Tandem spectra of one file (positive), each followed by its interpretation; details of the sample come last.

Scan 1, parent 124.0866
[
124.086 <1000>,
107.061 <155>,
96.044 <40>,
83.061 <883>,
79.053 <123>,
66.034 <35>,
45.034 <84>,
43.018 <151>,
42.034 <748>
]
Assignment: The ion is C6H10N3+.
Fragment ions: m/z 42.034 C2H4N+ (C4H6N2 lost); m/z 83.061 C4H7N2+ (C2H3N lost); m/z 107.061 C6H7N2+ (NH3 lost); m/z 124.086 C6H10N3+ (precursor)

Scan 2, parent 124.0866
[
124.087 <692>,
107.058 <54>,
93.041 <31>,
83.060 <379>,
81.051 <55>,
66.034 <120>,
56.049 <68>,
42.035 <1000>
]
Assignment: The ion is C6H10N3+.
Fragment ions: m/z 42.035 C2H4N+ (C4H6N2 lost); m/z 56.049 C3H6N+ (C3H4N2 lost); m/z 66.034 C4H4N+ (C2H6N2 lost); m/z 83.060 C4H7N2+ (C2H3N lost); m/z 124.087 C6H10N3+ (precursor)

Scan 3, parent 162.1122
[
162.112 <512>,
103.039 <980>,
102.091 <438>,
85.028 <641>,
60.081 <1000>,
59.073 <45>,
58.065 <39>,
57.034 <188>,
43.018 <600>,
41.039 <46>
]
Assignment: The ion is C7H16NO3+. Likely class: Organonitrogen compounds.
Fragment ions: m/z 41.039 C3H5+; m/z 43.018 C2H3O+; m/z 57.034 C3H5O+; m/z 60.081 C3H10N+; m/z 85.028 C4H5O2+ (C3H11NO lost); m/z 102.091 C5H12NO+ (C2H4O2 lost); m/z 103.039 C4H7O3+ (C3H9N lost); m/z 162.112 C7H16NO3+ (precursor)

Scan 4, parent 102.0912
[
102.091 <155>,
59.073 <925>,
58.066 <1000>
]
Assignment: The ion is C5H12NO+. Likely class: Organonitrogen compounds.
Fragment ions: m/z 58.066 C3H8N+ (C2H4O lost); m/z 102.091 C5H12NO+ (precursor)

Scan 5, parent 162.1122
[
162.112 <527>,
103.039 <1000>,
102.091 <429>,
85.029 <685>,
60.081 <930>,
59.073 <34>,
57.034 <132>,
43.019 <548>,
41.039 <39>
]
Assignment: The ion is C7H16NO3+. Likely class: Organonitrogen compounds.
Fragment ions: m/z 43.019 C2H3O+; m/z 57.034 C3H5O+; m/z 60.081 C3H10N+; m/z 85.029 C4H5O2+ (C3H11NO lost); m/z 102.091 C5H12NO+ (C2H4O2 lost); m/z 103.039 C4H7O3+ (C3H9N lost); m/z 162.112 C7H16NO3+ (precursor)

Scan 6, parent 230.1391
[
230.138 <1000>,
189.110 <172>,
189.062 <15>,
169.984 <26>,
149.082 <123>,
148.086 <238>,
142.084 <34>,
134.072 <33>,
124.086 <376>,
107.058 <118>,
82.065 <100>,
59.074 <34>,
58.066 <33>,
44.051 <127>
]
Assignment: The ion is C12H16N5+. Likely class: Diazines.
Fragment ions: m/z 58.066 C3H8N+; m/z 82.065 C5H8N+; m/z 124.086 C6H10N3+; m/z 134.072 C7H8N3+ (C5H8N2 lost); m/z 148.086 C8H10N3+ (C4H6N2 lost); m/z 149.082 C7H9N4+ (C5H7N lost); m/z 230.138 C12H16N5+ (precursor)

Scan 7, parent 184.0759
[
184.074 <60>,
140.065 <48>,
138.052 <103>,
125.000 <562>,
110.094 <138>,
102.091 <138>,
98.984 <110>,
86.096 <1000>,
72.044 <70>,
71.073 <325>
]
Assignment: The ion is C5H15NO4P+.
Fragment ions: m/z 72.044 C3H6NO+; m/z 86.096 C5H12N+ (H3PO4 lost); m/z 98.984 H4O4P+ (C5H11N lost); m/z 102.091 C5H12NO+ (H3O3P lost); m/z 125.000 C2H6O4P+ (C3H9N lost); m/z 184.074 C5H15NO4P+ (precursor)

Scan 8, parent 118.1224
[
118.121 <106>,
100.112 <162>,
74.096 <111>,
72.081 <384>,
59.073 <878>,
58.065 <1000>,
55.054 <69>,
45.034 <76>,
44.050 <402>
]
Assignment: Formula C6H15NO, ion [M+H]+. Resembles N,N-Diethylethanolamine (CCN(CC)CCO) but not peak for peak; possibly an isomer. Compound class: Organic nitrogen compounds > Organonitrogen compounds.
Fragment ions: m/z 44.050 C2H6N+ (C4H10O lost); m/z 45.034 C2H5O+ (C4H11N lost); m/z 58.065 C3H8N+ (C3H8O lost); m/z 72.081 C4H10N+ (C2H6O lost); m/z 74.096 C4H12N+ (C2H4O lost); m/z 100.112 C6H14N+ (H2O lost)

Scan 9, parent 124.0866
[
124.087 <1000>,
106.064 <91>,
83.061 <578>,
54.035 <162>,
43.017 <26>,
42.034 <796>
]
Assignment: The ion is C6H10N3+.
Fragment ions: m/z 42.034 C2H4N+ (C4H6N2 lost); m/z 83.061 C4H7N2+ (C2H3N lost); m/z 124.087 C6H10N3+ (precursor)

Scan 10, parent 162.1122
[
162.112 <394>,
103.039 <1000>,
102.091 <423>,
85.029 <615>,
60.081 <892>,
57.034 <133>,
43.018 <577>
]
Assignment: The ion is C7H16NO3+. Likely class: Organonitrogen compounds.
Fragment ions: m/z 43.018 C2H3O+; m/z 57.034 C3H5O+; m/z 60.081 C3H10N+; m/z 85.029 C4H5O2+ (C3H11NO lost); m/z 102.091 C5H12NO+ (C2H4O2 lost); m/z 103.039 C4H7O3+ (C3H9N lost); m/z 162.112 C7H16NO3+ (precursor)

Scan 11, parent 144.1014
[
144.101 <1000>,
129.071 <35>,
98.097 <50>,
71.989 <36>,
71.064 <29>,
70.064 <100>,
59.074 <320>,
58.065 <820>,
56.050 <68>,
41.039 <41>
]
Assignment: The ion is C7H14NO2+.
Fragment ions: m/z 41.039 C3H5+; m/z 56.050 C3H6N+ (C4H8O2 lost); m/z 58.065 C3H8N+ (C4H6O2 lost); m/z 98.097 C6H12N+ (CH2O2 lost); m/z 144.101 C7H14NO2+ (precursor)

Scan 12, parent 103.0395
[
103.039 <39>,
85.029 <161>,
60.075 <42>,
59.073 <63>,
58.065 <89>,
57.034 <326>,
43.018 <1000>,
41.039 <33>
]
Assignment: The ion is C4H7O3+. Possibly formed in the source.
Fragment ions: m/z 43.018 C2H3O+ (C2H4O2 lost); m/z 57.034 C3H5O+ (CH2O2 lost); m/z 85.029 C4H5O2+ (H2O lost); m/z 103.039 C4H7O3+ (precursor)

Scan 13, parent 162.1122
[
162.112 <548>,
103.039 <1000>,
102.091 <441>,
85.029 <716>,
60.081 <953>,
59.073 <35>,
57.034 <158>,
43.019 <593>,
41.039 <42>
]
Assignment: The ion is C7H16NO3+. Likely class: Organonitrogen compounds.
Fragment ions: m/z 41.039 C3H5+; m/z 43.019 C2H3O+; m/z 57.034 C3H5O+; m/z 60.081 C3H10N+; m/z 85.029 C4H5O2+ (C3H11NO lost); m/z 102.091 C5H12NO+ (C2H4O2 lost); m/z 103.039 C4H7O3+ (C3H9N lost); m/z 162.112 C7H16NO3+ (precursor)

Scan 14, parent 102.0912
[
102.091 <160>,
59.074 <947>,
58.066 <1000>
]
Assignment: The ion is C5H12NO+. Likely class: Organonitrogen compounds.
Fragment ions: m/z 58.066 C3H8N+ (C2H4O lost); m/z 102.091 C5H12NO+ (precursor)

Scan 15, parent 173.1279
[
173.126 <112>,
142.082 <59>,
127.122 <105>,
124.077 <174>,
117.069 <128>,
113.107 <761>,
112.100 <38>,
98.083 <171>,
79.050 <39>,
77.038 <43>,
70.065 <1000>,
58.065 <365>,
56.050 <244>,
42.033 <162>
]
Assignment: Likely formula C8H16N2O2 ([M+H]+, ion C8H17N2O2+).
Fragment ions: m/z 42.033 C2H4N+; m/z 56.050 C3H6N+; m/z 58.065 C3H8N+; m/z 70.065 C4H8N+; m/z 77.038 C6H5+ (C2H12N2O2 lost); m/z 113.107 C6H13N2+ (C2H4O2 lost); m/z 127.122 C7H15N2+ (CH2O2 lost); m/z 173.126 C8H17N2O2+ (precursor)
Candidates for C8H16N2O2 [M+H]+, with the chance of each: 2-(1,4-dimethylpiperazin-2-yl)acetic acid, CN1CCN(C)C(CC(=O)O)C1, p=41%; something else, p=59%

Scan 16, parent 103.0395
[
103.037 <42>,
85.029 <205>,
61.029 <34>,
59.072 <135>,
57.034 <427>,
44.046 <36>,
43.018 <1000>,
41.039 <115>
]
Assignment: The ion is C4H7O3+. Possibly formed in the source.
Fragment ions: m/z 41.039 C3H5+ (CH2O3 lost); m/z 43.018 C2H3O+ (C2H4O2 lost); m/z 57.034 C3H5O+ (CH2O2 lost); m/z 85.029 C4H5O2+ (H2O lost)

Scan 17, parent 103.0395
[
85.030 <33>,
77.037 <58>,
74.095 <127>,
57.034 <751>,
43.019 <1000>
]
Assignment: The ion is C4H7O3+. Possibly formed in the source.
Fragment ions: m/z 43.019 C2H3O+ (C2H4O2 lost); m/z 57.034 C3H5O+ (CH2O2 lost)

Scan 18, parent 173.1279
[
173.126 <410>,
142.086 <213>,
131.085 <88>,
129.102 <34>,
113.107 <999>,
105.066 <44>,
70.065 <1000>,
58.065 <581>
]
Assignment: Likely formula C8H16N2O2 ([M+H]+, ion C8H17N2O2+).
Fragment ions: m/z 58.065 C3H8N+; m/z 70.065 C4H8N+; m/z 105.066 C3H9N2O2+ (C5H8 lost); m/z 113.107 C6H13N2+ (C2H4O2 lost); m/z 142.086 C7H12NO2+ (CH5N lost); m/z 173.126 C8H17N2O2+ (precursor)
Candidates for C8H16N2O2 [M+H]+, with the chance of each: 2-(1,4-dimethylpiperazin-2-yl)acetic acid, CN1CCN(C)C(CC(=O)O)C1, p=41%; something else, p=59%

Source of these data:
Source: Homo sapiens
Mass spectrometer: 6545 Q-TOF LC/MS
Study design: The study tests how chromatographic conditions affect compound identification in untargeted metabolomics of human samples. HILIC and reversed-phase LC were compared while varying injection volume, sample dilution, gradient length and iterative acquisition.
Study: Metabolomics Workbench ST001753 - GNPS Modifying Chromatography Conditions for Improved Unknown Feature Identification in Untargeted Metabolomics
Tags: GNPS
MassIVE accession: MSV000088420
